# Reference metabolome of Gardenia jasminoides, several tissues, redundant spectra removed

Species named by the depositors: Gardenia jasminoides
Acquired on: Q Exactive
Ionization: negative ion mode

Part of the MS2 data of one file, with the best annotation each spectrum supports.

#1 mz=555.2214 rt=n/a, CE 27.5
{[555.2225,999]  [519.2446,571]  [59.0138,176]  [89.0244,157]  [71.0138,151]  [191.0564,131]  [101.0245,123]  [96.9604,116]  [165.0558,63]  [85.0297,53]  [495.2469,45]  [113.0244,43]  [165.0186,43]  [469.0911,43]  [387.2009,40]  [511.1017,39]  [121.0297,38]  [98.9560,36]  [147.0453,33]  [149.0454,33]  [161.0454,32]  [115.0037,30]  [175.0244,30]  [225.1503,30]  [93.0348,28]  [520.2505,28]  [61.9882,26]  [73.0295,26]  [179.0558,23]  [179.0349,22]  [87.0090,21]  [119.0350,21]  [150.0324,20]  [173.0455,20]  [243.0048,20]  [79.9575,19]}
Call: Likely formula C24H40O12 ([M+Cl]-, ion C24H40ClO12-).

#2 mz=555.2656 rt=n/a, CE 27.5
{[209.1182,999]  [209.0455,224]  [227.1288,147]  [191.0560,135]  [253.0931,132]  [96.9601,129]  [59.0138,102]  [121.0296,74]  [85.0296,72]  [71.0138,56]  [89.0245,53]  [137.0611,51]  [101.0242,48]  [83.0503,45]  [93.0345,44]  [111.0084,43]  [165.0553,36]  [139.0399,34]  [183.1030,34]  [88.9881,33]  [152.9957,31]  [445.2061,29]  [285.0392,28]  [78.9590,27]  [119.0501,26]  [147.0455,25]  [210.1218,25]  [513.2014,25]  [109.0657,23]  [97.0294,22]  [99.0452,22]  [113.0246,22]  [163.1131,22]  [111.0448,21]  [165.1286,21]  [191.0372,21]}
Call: Formula C23H42O12 ([M+HCOO]-), rings plus double bonds: 3. No structure assigned.

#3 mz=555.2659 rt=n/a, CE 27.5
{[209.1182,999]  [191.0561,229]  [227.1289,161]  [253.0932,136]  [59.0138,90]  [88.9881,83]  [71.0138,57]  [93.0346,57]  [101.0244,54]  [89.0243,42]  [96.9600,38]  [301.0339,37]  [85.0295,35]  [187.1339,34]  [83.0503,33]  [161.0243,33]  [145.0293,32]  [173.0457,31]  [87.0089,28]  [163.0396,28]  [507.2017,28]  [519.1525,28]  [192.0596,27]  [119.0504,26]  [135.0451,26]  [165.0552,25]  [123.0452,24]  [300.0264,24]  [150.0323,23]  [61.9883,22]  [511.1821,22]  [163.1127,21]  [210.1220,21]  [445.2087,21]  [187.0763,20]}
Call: Level 4: C23H42O12 | [M+HCOO]-.

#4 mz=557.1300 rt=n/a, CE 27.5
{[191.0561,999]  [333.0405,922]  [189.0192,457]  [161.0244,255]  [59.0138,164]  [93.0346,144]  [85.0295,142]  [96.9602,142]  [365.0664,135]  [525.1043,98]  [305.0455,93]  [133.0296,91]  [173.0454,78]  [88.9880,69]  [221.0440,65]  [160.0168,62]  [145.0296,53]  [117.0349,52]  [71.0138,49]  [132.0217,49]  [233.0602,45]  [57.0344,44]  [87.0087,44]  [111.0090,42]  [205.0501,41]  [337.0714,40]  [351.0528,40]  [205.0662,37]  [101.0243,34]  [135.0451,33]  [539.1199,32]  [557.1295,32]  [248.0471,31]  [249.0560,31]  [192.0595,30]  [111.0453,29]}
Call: Likely formula C27H26O13 ([M-H]-, ion C27H25O13-).

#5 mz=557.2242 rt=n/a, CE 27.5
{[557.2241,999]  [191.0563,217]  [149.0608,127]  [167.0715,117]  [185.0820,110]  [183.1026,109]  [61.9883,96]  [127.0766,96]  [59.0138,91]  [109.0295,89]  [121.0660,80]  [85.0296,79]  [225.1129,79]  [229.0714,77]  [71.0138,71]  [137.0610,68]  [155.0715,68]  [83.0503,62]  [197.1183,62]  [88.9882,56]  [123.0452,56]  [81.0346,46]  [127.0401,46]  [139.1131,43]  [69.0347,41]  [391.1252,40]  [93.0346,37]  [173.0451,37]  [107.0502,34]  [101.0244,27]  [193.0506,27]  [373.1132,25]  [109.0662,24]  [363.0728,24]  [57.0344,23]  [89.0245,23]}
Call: Ion formula C26H37O13-; adduct and structure open. Likely class: Prenol lipids.

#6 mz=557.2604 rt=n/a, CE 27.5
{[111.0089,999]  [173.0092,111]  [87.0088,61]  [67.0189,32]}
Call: Level 4: C27H41O12-.

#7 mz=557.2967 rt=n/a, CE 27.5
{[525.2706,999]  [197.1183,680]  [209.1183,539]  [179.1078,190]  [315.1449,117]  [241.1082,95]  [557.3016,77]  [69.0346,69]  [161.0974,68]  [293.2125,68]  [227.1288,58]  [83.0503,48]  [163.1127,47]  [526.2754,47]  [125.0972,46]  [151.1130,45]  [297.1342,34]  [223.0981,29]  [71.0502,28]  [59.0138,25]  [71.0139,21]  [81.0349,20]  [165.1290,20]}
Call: Ion formula C28H45O11-; adduct and structure open.

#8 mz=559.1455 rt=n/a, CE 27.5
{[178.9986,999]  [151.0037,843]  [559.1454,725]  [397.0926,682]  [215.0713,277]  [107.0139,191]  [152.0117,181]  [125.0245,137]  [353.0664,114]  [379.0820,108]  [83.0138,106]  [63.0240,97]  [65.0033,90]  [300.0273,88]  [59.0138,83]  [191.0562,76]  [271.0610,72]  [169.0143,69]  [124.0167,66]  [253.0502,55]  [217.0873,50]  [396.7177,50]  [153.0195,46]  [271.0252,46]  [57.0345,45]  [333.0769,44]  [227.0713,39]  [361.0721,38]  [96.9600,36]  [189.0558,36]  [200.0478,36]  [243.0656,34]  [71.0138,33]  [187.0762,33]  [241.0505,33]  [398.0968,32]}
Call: Likely formula C27H28O13 ([M-H]-, ion C27H27O13-).

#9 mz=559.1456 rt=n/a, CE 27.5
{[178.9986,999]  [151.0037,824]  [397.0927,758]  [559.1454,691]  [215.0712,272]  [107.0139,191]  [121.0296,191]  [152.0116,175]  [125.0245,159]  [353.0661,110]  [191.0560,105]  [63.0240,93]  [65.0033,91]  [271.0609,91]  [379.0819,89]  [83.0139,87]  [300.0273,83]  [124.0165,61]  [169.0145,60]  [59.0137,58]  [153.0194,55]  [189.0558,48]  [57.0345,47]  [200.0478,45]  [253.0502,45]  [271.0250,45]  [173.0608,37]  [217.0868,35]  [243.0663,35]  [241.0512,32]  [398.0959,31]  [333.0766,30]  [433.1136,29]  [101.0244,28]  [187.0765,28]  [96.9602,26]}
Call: Likely formula C27H28O13 ([M-H]-, ion C27H27O13-).

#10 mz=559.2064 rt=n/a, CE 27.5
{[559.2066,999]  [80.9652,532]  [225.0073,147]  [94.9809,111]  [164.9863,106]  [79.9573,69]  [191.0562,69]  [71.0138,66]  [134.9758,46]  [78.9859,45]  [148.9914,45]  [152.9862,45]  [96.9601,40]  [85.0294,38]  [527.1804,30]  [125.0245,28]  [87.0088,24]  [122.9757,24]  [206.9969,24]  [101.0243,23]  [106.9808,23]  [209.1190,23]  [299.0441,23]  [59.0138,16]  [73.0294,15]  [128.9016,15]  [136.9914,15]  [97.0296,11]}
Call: Likely formula C22H40O14S ([M-H]-, ion C22H39O14S-).

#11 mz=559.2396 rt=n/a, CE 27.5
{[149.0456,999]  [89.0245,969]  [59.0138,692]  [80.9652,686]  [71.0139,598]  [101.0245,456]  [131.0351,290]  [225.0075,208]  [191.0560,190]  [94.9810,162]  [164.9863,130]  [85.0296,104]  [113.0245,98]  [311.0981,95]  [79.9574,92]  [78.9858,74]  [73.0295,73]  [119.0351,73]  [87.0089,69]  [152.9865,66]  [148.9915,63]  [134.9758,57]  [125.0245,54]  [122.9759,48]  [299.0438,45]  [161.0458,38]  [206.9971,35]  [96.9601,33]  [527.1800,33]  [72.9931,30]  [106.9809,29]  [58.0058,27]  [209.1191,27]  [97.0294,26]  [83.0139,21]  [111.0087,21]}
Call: Ion formula C26H39O13-; adduct and structure open.

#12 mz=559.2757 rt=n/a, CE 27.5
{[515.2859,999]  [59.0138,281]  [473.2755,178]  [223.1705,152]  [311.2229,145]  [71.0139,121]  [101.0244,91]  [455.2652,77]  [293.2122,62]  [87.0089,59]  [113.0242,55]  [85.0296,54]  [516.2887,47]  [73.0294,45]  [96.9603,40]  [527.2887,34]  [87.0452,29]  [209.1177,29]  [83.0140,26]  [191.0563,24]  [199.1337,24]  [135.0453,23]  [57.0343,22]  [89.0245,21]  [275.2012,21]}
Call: Ion formula C27H43O12-; adduct and structure open.

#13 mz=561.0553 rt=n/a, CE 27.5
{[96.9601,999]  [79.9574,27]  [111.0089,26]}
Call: Best formula C21H22O16S as [M-H]-; not identified further.

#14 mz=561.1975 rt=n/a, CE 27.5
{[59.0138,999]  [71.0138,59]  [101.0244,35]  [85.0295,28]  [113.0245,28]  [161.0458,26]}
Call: Likely formula C28H34O12 ([M-H]-, ion C28H33O12-).

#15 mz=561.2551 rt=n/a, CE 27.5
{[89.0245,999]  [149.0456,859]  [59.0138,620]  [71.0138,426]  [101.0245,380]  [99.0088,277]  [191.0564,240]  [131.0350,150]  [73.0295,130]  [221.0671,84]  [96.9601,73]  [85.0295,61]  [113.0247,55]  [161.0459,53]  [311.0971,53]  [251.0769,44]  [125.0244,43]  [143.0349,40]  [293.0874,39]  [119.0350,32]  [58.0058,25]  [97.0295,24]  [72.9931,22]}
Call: Ion formula C26H41O13-; adduct and structure open.

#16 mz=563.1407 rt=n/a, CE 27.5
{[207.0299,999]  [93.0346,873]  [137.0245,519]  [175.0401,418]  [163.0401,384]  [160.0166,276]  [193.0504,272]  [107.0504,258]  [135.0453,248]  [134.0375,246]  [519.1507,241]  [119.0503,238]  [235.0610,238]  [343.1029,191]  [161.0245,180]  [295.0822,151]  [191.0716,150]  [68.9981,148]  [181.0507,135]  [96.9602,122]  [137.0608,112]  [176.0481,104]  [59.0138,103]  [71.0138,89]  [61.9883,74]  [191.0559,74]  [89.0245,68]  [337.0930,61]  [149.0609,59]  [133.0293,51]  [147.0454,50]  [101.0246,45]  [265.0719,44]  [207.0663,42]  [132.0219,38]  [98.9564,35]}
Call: Likely formula C26H28O14 ([M-H]-, ion C26H27O14-).
Structure candidates for C26H28O14 [M-H]-, most likely first: Tarenninoside D, COc1cc(C=CC(=O)OCC2OC(OC3OC=C(C(=O)O)C4CC=C(C(=O)O)C34)C(O)C(O)C2O)ccc1O 0.44; Tarenninoside F, COc1cc(C=CC(=O)OC2C(CO)OC(OC3OC=C(C(=O)O)C4CC=C(C(=O)O)C34)C(O)C2O)ccc1O 0.18; not listed 0.38

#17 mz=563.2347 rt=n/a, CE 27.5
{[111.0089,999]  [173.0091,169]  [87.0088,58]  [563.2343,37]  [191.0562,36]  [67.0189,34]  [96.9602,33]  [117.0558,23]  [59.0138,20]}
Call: Best ion formula, uncertain: C25H39O14-.

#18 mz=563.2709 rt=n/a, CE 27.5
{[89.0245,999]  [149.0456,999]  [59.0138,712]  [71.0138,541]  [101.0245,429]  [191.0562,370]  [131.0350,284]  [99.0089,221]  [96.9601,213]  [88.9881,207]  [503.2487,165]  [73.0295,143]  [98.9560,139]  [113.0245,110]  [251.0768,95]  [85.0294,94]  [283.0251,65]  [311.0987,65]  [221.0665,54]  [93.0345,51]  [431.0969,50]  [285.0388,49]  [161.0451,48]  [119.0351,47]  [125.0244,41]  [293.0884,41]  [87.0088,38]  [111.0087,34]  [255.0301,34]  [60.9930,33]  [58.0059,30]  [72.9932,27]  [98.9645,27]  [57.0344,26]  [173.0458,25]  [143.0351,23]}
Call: Ion formula C26H43O13-; adduct and structure open.
